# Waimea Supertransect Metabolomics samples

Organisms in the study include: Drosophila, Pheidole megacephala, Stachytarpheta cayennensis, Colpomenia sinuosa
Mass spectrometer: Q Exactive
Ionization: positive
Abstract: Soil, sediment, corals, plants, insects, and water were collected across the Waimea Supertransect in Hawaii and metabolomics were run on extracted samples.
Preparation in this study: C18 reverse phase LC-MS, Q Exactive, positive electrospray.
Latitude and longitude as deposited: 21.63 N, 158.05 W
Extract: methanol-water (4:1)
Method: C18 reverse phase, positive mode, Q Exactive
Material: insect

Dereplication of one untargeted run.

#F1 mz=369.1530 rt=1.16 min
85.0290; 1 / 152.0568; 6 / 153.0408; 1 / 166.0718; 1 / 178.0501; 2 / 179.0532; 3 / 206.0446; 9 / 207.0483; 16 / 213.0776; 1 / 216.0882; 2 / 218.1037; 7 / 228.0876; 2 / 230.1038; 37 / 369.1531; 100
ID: No confident match or formula.

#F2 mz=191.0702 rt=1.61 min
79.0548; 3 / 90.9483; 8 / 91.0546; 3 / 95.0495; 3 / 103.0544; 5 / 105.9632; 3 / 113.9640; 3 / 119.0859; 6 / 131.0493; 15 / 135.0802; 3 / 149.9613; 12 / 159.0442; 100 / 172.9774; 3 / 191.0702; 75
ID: Composition C11H11O3+; not identified further.

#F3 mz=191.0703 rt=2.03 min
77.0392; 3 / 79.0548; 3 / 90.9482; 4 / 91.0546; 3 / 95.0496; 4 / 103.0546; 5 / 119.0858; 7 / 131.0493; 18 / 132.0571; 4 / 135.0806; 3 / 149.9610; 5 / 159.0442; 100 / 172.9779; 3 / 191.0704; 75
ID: Composition C11H11O3+; not identified further.

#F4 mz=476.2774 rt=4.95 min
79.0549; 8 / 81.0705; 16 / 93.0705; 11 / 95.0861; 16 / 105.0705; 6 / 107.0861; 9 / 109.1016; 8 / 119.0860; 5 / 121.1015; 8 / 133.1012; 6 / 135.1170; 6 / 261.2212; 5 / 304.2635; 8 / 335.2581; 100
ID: [M+H]+ of LPE 18:3, C23H42NO7P (rule-based lipid annotation).

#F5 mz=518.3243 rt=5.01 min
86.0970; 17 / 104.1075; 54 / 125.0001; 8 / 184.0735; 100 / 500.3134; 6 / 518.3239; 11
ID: Level 3: LPC 18:3 | C26H48NO7P | [M+H]+. The chain is known only by its carbons and double bonds.
